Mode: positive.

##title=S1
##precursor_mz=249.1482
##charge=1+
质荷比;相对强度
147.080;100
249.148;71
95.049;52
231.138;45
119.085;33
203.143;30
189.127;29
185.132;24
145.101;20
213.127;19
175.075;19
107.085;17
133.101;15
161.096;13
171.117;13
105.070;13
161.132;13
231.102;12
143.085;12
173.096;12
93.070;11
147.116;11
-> Ion C15H21O3+, likely [M+H]+ of C15H20O3; structure open. RT = 452 s.
Assigned peaks: m/z 93.070 C7H9+ (loss of C8H12O3); m/z 95.049 C6H7O+ (loss of C9H14O2); m/z 105.070 C8H9+ (loss of C7H12O3); m/z 107.085 C8H11+ (loss of C7H10O3); m/z 119.085 C9H11+ (loss of C6H10O3); m/z 143.085 C11H11+ (loss of C4H10O3); m/z 147.080 C10H11O+ (loss of C5H10O2); m/z 147.116 C11H15+ (loss of C4H6O3); m/z 161.096 C11H13O+ (loss of C4H8O2); m/z 161.132 C12H17+ (loss of C3H4O3); m/z 171.117 C13H15+ (loss of C2H6O3); m/z 173.096 C12H13O+ (loss of C3H8O2); m/z 175.075 C11H11O2+ (loss of C4H10O); m/z 185.132 C14H17+ (loss of CH2O2 + H2O); m/z 189.127 C13H17O+ (loss of C2H4O2); m/z 203.143 C14H19O+ (loss of CH2O2); m/z 213.127 C15H17O+ (loss of 2 H2O); m/z 231.138 C15H19O2+ (loss of H2O); m/z 249.148 C15H21O3+ precursor

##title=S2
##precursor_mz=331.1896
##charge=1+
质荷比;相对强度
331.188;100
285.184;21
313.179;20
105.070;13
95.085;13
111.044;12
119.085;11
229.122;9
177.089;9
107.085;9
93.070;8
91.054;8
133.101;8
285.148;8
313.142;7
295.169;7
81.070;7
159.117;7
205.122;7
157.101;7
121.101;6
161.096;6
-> Level 3: related to the [M+H]+ ion of pinusolidic acid, C=C1CCC2C(C)(C(=O)O)CCCC2(C)C1CCC1=CCOC1=O, with -H2 (-2.0157 Da). So [M+H]+ of C20H26O4. Treat the relationship as a lead only. RT = 455 s.
Assigned peaks: m/z 81.070 C6H9+; m/z 91.054 C7H7+; m/z 93.070 C7H9+; m/z 95.085 C7H11+; m/z 105.070 C8H9+; m/z 107.085 C8H11+; m/z 111.044 C6H7O2+; m/z 119.085 C9H11+; m/z 157.101 C12H13+ (loss of C8H14O4); m/z 159.117 C12H15+ (loss of C8H12O4); m/z 161.096 C11H13O+ (loss of C9H14O3); m/z 205.122 C13H17O2+ (loss of C7H10O2); m/z 229.122 C15H17O2+ (loss of C5H10O2); m/z 285.184 C19H25O2+ (loss of CH2O2); m/z 295.169 C20H23O2+ (loss of 2 H2O); m/z 313.179 C20H25O3+ (loss of H2O); m/z 331.188 C20H27O4+ precursor

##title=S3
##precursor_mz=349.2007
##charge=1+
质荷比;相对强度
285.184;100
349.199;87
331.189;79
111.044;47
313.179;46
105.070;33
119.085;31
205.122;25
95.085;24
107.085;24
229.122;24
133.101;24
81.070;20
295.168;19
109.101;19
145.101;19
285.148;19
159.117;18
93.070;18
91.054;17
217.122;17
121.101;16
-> Composition C20H29O5+; not identified further. RT = 459 s.
Assigned peaks: m/z 81.070 C6H9+; m/z 91.054 C7H7+; m/z 93.070 C7H9+; m/z 95.085 C7H11+; m/z 105.070 C8H9+; m/z 107.085 C8H11+; m/z 109.101 C8H13+; m/z 111.044 C6H7O2+; m/z 119.085 C9H11+; m/z 159.117 C12H15+ (loss of C8H14O5); m/z 205.122 C13H17O2+ (loss of C7H12O3); m/z 217.122 C14H17O2+ (loss of C6H12O3); m/z 229.122 C15H17O2+ (loss of C5H12O3); m/z 285.148 C18H21O3+ (loss of C2H8O2); m/z 285.184 C19H25O2+ (loss of CH2O2 + H2O); m/z 295.168 C20H23O2+ (loss of 3 H2O); m/z 313.179 C20H25O3+ (loss of 2 H2O); m/z 331.189 C20H27O4+ (loss of H2O); m/z 349.199 C20H29O5+ precursor

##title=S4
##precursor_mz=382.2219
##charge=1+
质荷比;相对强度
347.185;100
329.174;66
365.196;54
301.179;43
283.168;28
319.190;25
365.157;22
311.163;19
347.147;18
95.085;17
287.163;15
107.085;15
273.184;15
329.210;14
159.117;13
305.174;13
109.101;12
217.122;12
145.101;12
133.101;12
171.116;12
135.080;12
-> Ion C20H32NO6+, likely [M+NH4]+ of C20H28O6; structure open. RT = 448 s.
Assigned peaks: m/z 95.085 C7H11+; m/z 107.085 C8H11+; m/z 109.101 C8H13+; m/z 135.080 C9H11O+; m/z 159.117 C12H15+; m/z 171.116 C13H15+; m/z 217.122 C14H17O2+ (loss of C6H15NO4); m/z 273.184 C18H25O2+ (loss of C2H7NO4); m/z 283.168 C19H23O2+ (loss of CH9NO4); m/z 287.163 C18H23O3+ (loss of C2H9NO3); m/z 301.179 C19H25O3+ (loss of CH7NO3); m/z 305.174 C18H25O4+ (loss of C2H7NO2); m/z 311.163 C20H23O3+ (loss of H9NO3); m/z 319.190 C19H27O4+ (loss of CH5NO2); m/z 329.174 C20H25O4+ (loss of 2 H2O + NH3); m/z 347.185 C20H27O5+ (loss of H2O + NH3); m/z 365.196 C20H29O6+ (loss of NH3)

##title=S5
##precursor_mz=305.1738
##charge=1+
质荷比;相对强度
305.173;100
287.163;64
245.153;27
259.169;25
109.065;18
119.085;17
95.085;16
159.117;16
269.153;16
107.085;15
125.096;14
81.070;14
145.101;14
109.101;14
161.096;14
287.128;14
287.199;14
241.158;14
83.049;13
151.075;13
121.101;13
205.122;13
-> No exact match. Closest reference: parthenolide, C=C1C(=O)OC2C1CCC(C)=CCCC1(C)OC21 ([M+H]+ 249.1485), shifted by +56.0262 (+C3H4O). That gives C18H24O4 ([M+H]+). The scaffold is a hypothesis. RT = 458 s.
Assigned peaks: m/z 81.070 C6H9+; m/z 95.085 C7H11+; m/z 107.085 C8H11+ (loss of C10H14O4); m/z 109.065 C7H9O+ (loss of C11H16O3); m/z 109.101 C8H13+ (loss of C10H12O4); m/z 119.085 C9H11+ (loss of C9H14O4); m/z 125.096 C8H13O+ (loss of C10H12O3); m/z 151.075 C9H11O2+ (loss of C9H14O2); m/z 159.117 C12H15+ (loss of C6H10O4); m/z 161.096 C11H13O+ (loss of C7H12O3); m/z 241.158 C17H21O+ (loss of CH2O2 + H2O); m/z 245.153 C16H21O2+ (loss of C2H4O2); m/z 259.169 C17H23O2+ (loss of CH2O2); m/z 269.153 C18H21O2+ (loss of 2 H2O); m/z 287.163 C18H23O3+ (loss of H2O); m/z 305.173 C18H25O4+ precursor

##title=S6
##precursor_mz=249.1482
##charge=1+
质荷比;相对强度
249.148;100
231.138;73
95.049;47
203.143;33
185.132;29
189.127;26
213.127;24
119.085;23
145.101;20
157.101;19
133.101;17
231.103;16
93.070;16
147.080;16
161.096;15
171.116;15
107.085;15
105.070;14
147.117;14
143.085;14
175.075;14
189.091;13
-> Ion C15H21O3+, likely [M+H]+ of C15H20O3; structure open. Likely class: Prenol lipids. RT = 458 s.
Assigned peaks: m/z 93.070 C7H9+ (loss of C8H12O3); m/z 95.049 C6H7O+ (loss of C9H14O2); m/z 105.070 C8H9+ (loss of C7H12O3); m/z 107.085 C8H11+ (loss of C7H10O3); m/z 119.085 C9H11+ (loss of C6H10O3); m/z 143.085 C11H11+ (loss of C4H10O3); m/z 147.080 C10H11O+ (loss of C5H10O2); m/z 147.117 C11H15+ (loss of C4H6O3); m/z 157.101 C12H13+ (loss of C3H8O3); m/z 161.096 C11H13O+ (loss of C4H8O2); m/z 171.116 C13H15+ (loss of C2H6O3); m/z 175.075 C11H11O2+ (loss of C4H10O); m/z 185.132 C14H17+ (loss of CH2O2 + H2O); m/z 189.091 C12H13O2+ (loss of C3H8O); m/z 189.127 C13H17O+ (loss of C2H4O2); m/z 203.143 C14H19O+ (loss of CH2O2); m/z 213.127 C15H17O+ (loss of 2 H2O); m/z 231.138 C15H19O2+ (loss of H2O); m/z 249.148 C15H21O3+ precursor

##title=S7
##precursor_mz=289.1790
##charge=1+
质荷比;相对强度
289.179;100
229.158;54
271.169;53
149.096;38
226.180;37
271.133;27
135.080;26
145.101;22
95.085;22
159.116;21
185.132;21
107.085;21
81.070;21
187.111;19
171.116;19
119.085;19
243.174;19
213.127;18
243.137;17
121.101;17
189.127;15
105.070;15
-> Composition C18H25O3+; not identified further. RT = 439 s.
Assigned peaks: m/z 81.070 C6H9+; m/z 95.085 C7H11+ (loss of C11H14O3); m/z 105.070 C8H9+ (loss of C10H16O3); m/z 107.085 C8H11+ (loss of C10H14O3); m/z 119.085 C9H11+ (loss of C9H14O3); m/z 135.080 C9H11O+ (loss of C9H14O2); m/z 149.096 C10H13O+ (loss of C8H12O2); m/z 159.116 C12H15+ (loss of C6H10O3); m/z 171.116 C13H15+ (loss of C5H10O3); m/z 185.132 C14H17+ (loss of C4H8O3); m/z 187.111 C13H15O+ (loss of C5H10O2); m/z 189.127 C13H17O+ (loss of C5H8O2); m/z 213.127 C15H17O+ (loss of C3H8O2); m/z 229.158 C16H21O+ (loss of C2H4O2); m/z 243.137 C16H19O2+ (loss of C2H6O); m/z 243.174 C17H23O+ (loss of CH2O2); m/z 271.169 C18H23O2+ (loss of H2O); m/z 289.179 C18H25O3+ precursor

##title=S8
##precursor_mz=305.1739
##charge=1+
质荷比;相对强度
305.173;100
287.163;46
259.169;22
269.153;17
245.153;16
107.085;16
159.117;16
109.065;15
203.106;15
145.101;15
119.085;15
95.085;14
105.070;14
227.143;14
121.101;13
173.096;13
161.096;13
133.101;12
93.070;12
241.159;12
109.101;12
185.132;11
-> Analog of parthenolide (C=C1C(=O)OC2C1CCC(C)=CCCC1(C)OC21); mass difference +56.0262, +C3H4O. Formula C18H24O4, [M+H]+. The link is tentative. RT = 446 s.
Assigned peaks: m/z 93.070 C7H9+; m/z 95.085 C7H11+; m/z 105.070 C8H9+; m/z 107.085 C8H11+ (loss of C10H14O4); m/z 109.065 C7H9O+ (loss of C11H16O3); m/z 109.101 C8H13+ (loss of C10H12O4); m/z 119.085 C9H11+ (loss of C9H14O4); m/z 159.117 C12H15+ (loss of C6H10O4); m/z 161.096 C11H13O+ (loss of C7H12O3); m/z 173.096 C12H13O+ (loss of C6H12O3); m/z 185.132 C14H17+ (loss of C4H8O4); m/z 203.106 C13H15O2+ (loss of C5H10O2); m/z 227.143 C16H19O+ (loss of C2H6O3); m/z 241.159 C17H21O+ (loss of CH2O2 + H2O); m/z 245.153 C16H21O2+ (loss of C2H4O2); m/z 259.169 C17H23O2+ (loss of CH2O2); m/z 269.153 C18H21O2+ (loss of 2 H2O); m/z 287.163 C18H23O3+ (loss of H2O); m/z 305.173 C18H25O4+ precursor

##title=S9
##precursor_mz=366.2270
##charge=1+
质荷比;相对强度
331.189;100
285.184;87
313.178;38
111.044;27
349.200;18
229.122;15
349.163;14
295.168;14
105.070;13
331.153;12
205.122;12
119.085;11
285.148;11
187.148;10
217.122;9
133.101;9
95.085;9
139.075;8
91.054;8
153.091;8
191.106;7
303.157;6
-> Ion C20H32NO5+, likely [M+NH4]+ of C20H28O5; structure open. Likely class: Prenol lipids. RT = 455 s.
Possible structures for C20H28O5 [M+NH4]+ (probability): CC1CC(O)C2(C)C(C(=O)O)=CCCC2C1(C)CCC1=CCOC1=O (14%); CC1=CCCC2C1(C(=O)O)CCC(C)C2(C)CCC1=CC(O)OC1=O (4%); something else (82%)
Assigned peaks: m/z 91.054 C7H7+; m/z 95.085 C7H11+; m/z 105.070 C8H9+; m/z 111.044 C6H7O2+; m/z 119.085 C9H11+; m/z 139.075 C8H11O2+; m/z 153.091 C9H13O2+; m/z 187.148 C14H19+ (loss of C6H13NO5); m/z 191.106 C12H15O2+ (loss of C8H17NO3); m/z 205.122 C13H17O2+ (loss of C7H15NO3); m/z 217.122 C14H17O2+ (loss of C6H15NO3); m/z 285.148 C18H21O3+ (loss of C2H11NO2); m/z 285.184 C19H25O2+ (loss of CH7NO3); m/z 295.168 C20H23O2+ (loss of H9NO3); m/z 303.157 C18H23O4+ (loss of C2H9NO); m/z 313.178 C20H25O3+ (loss of 2 H2O + NH3); m/z 331.189 C20H27O4+ (loss of H2O + NH3); m/z 349.200 C20H29O5+ (loss of NH3)

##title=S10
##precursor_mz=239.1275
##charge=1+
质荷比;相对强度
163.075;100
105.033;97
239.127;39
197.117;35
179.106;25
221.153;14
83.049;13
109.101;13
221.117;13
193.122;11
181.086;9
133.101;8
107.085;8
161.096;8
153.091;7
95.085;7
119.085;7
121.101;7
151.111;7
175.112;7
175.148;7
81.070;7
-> Ion C13H19O4+, likely [M+H]+ of C13H18O4; structure open. RT = 449 s.
Assigned peaks: m/z 81.070 C6H9+ (loss of C7H10O4); m/z 83.049 C5H7O+ (loss of C8H12O3); m/z 95.085 C7H11+ (loss of C6H8O4); m/z 105.033 C7H5O+ (loss of C6H14O3); m/z 107.085 C8H11+ (loss of C5H8O4); m/z 109.101 C8H13+ (loss of C5H6O4); m/z 119.085 C9H11+ (loss of C4H8O4); m/z 151.111 C10H15O+ (loss of C3H4O3); m/z 153.091 C9H13O2+ (loss of C4H6O2); m/z 161.096 C11H13O+ (loss of C2H6O3); m/z 163.075 C10H11O2+ (loss of C3H8O2); m/z 175.112 C12H15O+ (loss of CH2O2 + H2O); m/z 179.106 C11H15O2+ (loss of C2H4O2); m/z 181.086 C10H13O3+ (loss of C3H6O); m/z 193.122 C12H17O2+ (loss of CH2O2); m/z 197.117 C11H17O3+ (loss of C2H2O); m/z 221.117 C13H17O3+ (loss of H2O); m/z 239.127 C13H19O4+ precursor

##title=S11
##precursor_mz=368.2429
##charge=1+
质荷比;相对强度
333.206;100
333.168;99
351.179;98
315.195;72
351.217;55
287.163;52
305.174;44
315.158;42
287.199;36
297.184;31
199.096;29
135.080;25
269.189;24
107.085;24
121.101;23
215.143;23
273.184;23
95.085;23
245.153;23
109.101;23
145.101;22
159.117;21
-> Ion C20H34NO5+, likely [M+NH4]+ of C20H30O5; structure open. RT = 450 s.
Assigned peaks: m/z 95.085 C7H11+; m/z 107.085 C8H11+; m/z 109.101 C8H13+; m/z 135.080 C9H11O+; m/z 159.117 C12H15+; m/z 199.096 C10H15O4+ (loss of C10H19NO); m/z 269.189 C19H25O+ (loss of CH9NO4); m/z 273.184 C18H25O2+ (loss of C2H9NO3); m/z 287.163 C18H23O3+ (loss of C2H11NO2); m/z 287.199 C19H27O2+ (loss of CH7NO3); m/z 297.184 C20H25O2+ (loss of H9NO3); m/z 305.174 C18H25O4+ (loss of C2H9NO); m/z 315.195 C20H27O3+ (loss of 2 H2O + NH3); m/z 333.206 C20H29O4+ (loss of H2O + NH3); m/z 351.217 C20H31O5+ (loss of NH3)

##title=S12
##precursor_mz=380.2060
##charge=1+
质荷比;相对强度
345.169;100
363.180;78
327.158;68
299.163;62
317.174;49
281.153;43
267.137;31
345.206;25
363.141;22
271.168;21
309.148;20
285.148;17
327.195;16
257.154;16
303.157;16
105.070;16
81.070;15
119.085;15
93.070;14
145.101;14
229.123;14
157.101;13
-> Ion C20H30NO6+, likely [M+NH4]+ of C20H26O6; structure open. RT = 454 s.
Assigned peaks: m/z 81.070 C6H9+; m/z 93.070 C7H9+; m/z 105.070 C8H9+; m/z 119.085 C9H11+; m/z 157.101 C12H13+; m/z 229.123 C15H17O2+ (loss of C5H13NO4); m/z 257.154 C17H21O2+ (loss of C3H9NO4); m/z 267.137 C18H19O2+ (loss of C2H11NO4); m/z 271.168 C18H23O2+ (loss of C2H7NO4); m/z 281.153 C19H21O2+ (loss of CH9NO4); m/z 285.148 C18H21O3+ (loss of C2H9NO3); m/z 299.163 C19H23O3+ (loss of CH7NO3); m/z 303.157 C18H23O4+ (loss of C2H7NO2); m/z 309.148 C20H21O3+ (loss of H9NO3); m/z 317.174 C19H25O4+ (loss of CH5NO2); m/z 327.158 C20H23O4+ (loss of 2 H2O + NH3); m/z 345.169 C20H25O5+ (loss of H2O + NH3); m/z 363.180 C20H27O6+ (loss of NH3)

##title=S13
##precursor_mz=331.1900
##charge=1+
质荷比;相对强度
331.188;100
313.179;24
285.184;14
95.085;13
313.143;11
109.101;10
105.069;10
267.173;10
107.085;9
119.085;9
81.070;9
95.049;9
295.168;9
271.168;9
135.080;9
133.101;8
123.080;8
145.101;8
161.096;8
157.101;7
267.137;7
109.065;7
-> Composition C20H27O4+; not identified further. RT = 449 s.
Assigned peaks: m/z 81.070 C6H9+; m/z 95.049 C6H7O+; m/z 95.085 C7H11+; m/z 105.069 C8H9+; m/z 107.085 C8H11+; m/z 109.065 C7H9O+; m/z 109.101 C8H13+; m/z 119.085 C9H11+; m/z 123.080 C8H11O+; m/z 135.080 C9H11O+ (loss of C11H16O3); m/z 157.101 C12H13+ (loss of C8H14O4); m/z 161.096 C11H13O+ (loss of C9H14O3); m/z 267.137 C18H19O2+ (loss of C2H8O2); m/z 267.173 C19H23O+ (loss of CH2O2 + H2O); m/z 271.168 C18H23O2+ (loss of C2H4O2); m/z 285.184 C19H25O2+ (loss of CH2O2); m/z 295.168 C20H23O2+ (loss of 2 H2O); m/z 313.179 C20H25O3+ (loss of H2O); m/z 331.188 C20H27O4+ precursor

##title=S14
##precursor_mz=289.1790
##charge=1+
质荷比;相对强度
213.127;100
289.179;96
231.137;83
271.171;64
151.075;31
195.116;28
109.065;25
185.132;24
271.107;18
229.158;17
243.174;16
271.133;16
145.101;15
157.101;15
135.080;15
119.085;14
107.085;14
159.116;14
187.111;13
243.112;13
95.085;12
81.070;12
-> Composition C18H25O3+; not identified further. RT = 455 s.
Assigned peaks: m/z 81.070 C6H9+; m/z 95.085 C7H11+ (loss of C11H14O3); m/z 107.085 C8H11+ (loss of C10H14O3); m/z 109.065 C7H9O+ (loss of C11H16O2); m/z 119.085 C9H11+ (loss of C9H14O3); m/z 135.080 C9H11O+ (loss of C9H14O2); m/z 151.075 C9H11O2+ (loss of C9H14O); m/z 157.101 C12H13+ (loss of C6H12O3); m/z 159.116 C12H15+ (loss of C6H10O3); m/z 185.132 C14H17+ (loss of C4H8O3); m/z 187.111 C13H15O+ (loss of C5H10O2); m/z 195.116 C15H15+ (loss of C3H10O3); m/z 213.127 C15H17O+ (loss of C3H8O2); m/z 229.158 C16H21O+ (loss of C2H4O2); m/z 231.137 C15H19O2+ (loss of C3H6O); m/z 243.174 C17H23O+ (loss of CH2O2); m/z 289.179 C18H25O3+ precursor

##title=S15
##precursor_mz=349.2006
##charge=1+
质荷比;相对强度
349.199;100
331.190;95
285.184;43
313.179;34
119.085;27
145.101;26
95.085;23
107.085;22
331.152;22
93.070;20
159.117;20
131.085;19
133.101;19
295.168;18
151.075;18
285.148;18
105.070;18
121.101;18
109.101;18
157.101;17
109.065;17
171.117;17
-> Composition C20H29O5+; not identified further. RT = 441 s.
Assigned peaks: m/z 93.070 C7H9+; m/z 95.085 C7H11+; m/z 105.070 C8H9+; m/z 107.085 C8H11+; m/z 109.065 C7H9O+; m/z 109.101 C8H13+; m/z 119.085 C9H11+; m/z 131.085 C10H11+; m/z 151.075 C9H11O2+ (loss of C11H18O3); m/z 157.101 C12H13+ (loss of C8H16O5); m/z 159.117 C12H15+ (loss of C8H14O5); m/z 171.117 C13H15+ (loss of C7H14O5); m/z 285.148 C18H21O3+ (loss of C2H8O2); m/z 285.184 C19H25O2+ (loss of CH2O2 + H2O); m/z 295.168 C20H23O2+ (loss of 3 H2O); m/z 313.179 C20H25O3+ (loss of 2 H2O); m/z 331.190 C20H27O4+ (loss of H2O); m/z 349.199 C20H29O5+ precursor

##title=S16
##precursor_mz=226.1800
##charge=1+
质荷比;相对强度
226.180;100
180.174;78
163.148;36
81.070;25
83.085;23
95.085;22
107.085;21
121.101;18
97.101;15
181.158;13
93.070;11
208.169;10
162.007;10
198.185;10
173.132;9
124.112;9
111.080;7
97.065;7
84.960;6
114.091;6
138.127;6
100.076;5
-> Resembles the [M+H-H2O]+ spectrum of Brassylic acid (O=C(O)CCCCCCCCCCCC(=O)O, m/z 227.1642); the precursor differs by +HN -O. That gives C13H24NO2+. Likely change: O replaced by NH (such as acid to amide). The scaffold is a hypothesis. RT = 438 s.
Assigned peaks: m/z 81.070 C6H9+ (loss of C7H15NO2); m/z 83.085 C6H11+ (loss of C7H13NO2); m/z 93.070 C7H9+ (loss of C6H15NO2); m/z 95.085 C7H11+ (loss of C6H13NO2); m/z 97.065 C6H9O+ (loss of C7H15NO); m/z 97.101 C7H13+ (loss of C6H11NO2); m/z 100.076 C5H10NO+ (loss of C8H14O); m/z 107.085 C8H11+ (loss of C5H13NO2); m/z 111.080 C7H11O+ (loss of C6H13NO); m/z 114.091 C6H12NO+ (loss of C7H12O); m/z 124.112 C8H14N+ (loss of C5H10O2); m/z 138.127 C9H16N+ (loss of C4H8O2); m/z 163.148 C12H19+ (loss of CH5NO2); m/z 173.132 C13H17+ (loss of 2 H2O + NH3); m/z 180.174 C12H22N+ (loss of CH2O2); m/z 181.158 C12H21O+ (loss of CH3NO); m/z 208.169 C13H22NO+ (loss of H2O); m/z 226.180 C13H24NO2+ precursor

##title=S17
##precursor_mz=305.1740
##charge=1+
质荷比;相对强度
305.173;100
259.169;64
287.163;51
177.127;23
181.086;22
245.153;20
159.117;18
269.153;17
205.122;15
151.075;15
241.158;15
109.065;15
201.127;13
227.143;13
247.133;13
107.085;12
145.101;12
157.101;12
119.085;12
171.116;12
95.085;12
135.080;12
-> Composition C18H25O4+; not identified further. Possibly formed in the source. RT = 452 s.
Assigned peaks: m/z 95.085 C7H11+; m/z 107.085 C8H11+ (loss of C10H14O4); m/z 109.065 C7H9O+ (loss of C11H16O3); m/z 119.085 C9H11+ (loss of C9H14O4); m/z 135.080 C9H11O+ (loss of C9H14O3); m/z 151.075 C9H11O2+ (loss of C9H14O2); m/z 157.101 C12H13+ (loss of C6H12O4); m/z 159.117 C12H15+ (loss of C6H10O4); m/z 171.116 C13H15+ (loss of C5H10O4); m/z 177.127 C12H17O+ (loss of C6H8O3); m/z 181.086 C10H13O3+ (loss of C8H12O); m/z 201.127 C14H17O+ (loss of C4H8O3); m/z 205.122 C13H17O2+ (loss of C5H8O2); m/z 227.143 C16H19O+ (loss of C2H6O3); m/z 241.158 C17H21O+ (loss of CH2O2 + H2O); m/z 245.153 C16H21O2+ (loss of C2H4O2); m/z 247.133 C15H19O3+ (loss of C3H6O); m/z 259.169 C17H23O2+ (loss of CH2O2); m/z 269.153 C18H21O2+ (loss of 2 H2O); m/z 287.163 C18H23O3+ (loss of H2O); m/z 305.173 C18H25O4+ precursor

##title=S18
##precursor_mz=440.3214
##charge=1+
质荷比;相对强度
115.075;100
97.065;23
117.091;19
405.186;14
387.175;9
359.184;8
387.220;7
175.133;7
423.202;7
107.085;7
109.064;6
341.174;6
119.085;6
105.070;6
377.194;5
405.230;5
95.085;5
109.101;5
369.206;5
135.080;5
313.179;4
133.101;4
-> Ion C21H46NO8+, likely [M+NH4]+ of C21H42O8; structure open. Likely class: Organooxygen compounds. RT = 439 s.
Assigned peaks: m/z 95.085 C7H11+; m/z 97.065 C6H9O+; m/z 105.070 C8H9+; m/z 107.085 C8H11+; m/z 109.064 C7H9O+; m/z 109.101 C8H13+; m/z 115.075 C6H11O2+; m/z 117.091 C6H13O2+; m/z 119.085 C9H11+; m/z 135.080 C9H11O+; m/z 175.133 C9H19O3+

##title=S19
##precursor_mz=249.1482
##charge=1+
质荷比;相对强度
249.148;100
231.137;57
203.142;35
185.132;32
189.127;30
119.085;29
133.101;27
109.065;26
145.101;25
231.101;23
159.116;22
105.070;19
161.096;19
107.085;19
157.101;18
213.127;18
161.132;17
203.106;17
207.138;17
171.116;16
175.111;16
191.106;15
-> Composition C15H21O3+; not identified further. Likely class: Prenol lipids. RT = 446 s.
Assigned peaks: m/z 105.070 C8H9+ (loss of C7H12O3); m/z 107.085 C8H11+ (loss of C7H10O3); m/z 109.065 C7H9O+ (loss of C8H12O2); m/z 119.085 C9H11+ (loss of C6H10O3); m/z 157.101 C12H13+ (loss of C3H8O3); m/z 159.116 C12H15+ (loss of C3H6O3); m/z 161.096 C11H13O+ (loss of C4H8O2); m/z 161.132 C12H17+ (loss of C3H4O3); m/z 171.116 C13H15+ (loss of C2H6O3); m/z 175.111 C12H15O+ (loss of C3H6O2); m/z 185.132 C14H17+ (loss of CH2O2 + H2O); m/z 189.127 C13H17O+ (loss of C2H4O2); m/z 191.106 C12H15O2+ (loss of C3H6O); m/z 203.106 C13H15O2+ (loss of C2H6O); m/z 203.142 C14H19O+ (loss of CH2O2); m/z 207.138 C13H19O2+ (loss of C2H2O); m/z 213.127 C15H17O+ (loss of 2 H2O); m/z 231.137 C15H19O2+ (loss of H2O); m/z 249.148 C15H21O3+ precursor

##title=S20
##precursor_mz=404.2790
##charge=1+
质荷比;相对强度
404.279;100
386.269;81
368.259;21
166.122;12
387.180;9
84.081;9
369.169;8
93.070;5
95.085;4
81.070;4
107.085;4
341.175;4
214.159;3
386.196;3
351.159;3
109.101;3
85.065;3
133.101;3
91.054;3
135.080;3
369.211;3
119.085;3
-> Ion C24H38NO4+, likely [M+H]+ of C24H37NO4; structure open. RT = 457 s.
Assigned peaks: m/z 81.070 C6H9+; m/z 84.081 C5H10N+; m/z 93.070 C7H9+; m/z 95.085 C7H11+; m/z 107.085 C8H11+; m/z 166.122 C10H16NO+; m/z 214.159 C15H20N+ (loss of C9H18O4); m/z 368.259 C24H34NO2+ (loss of 2 H2O); m/z 386.269 C24H36NO3+ (loss of H2O); m/z 404.279 C24H38NO4+ precursor
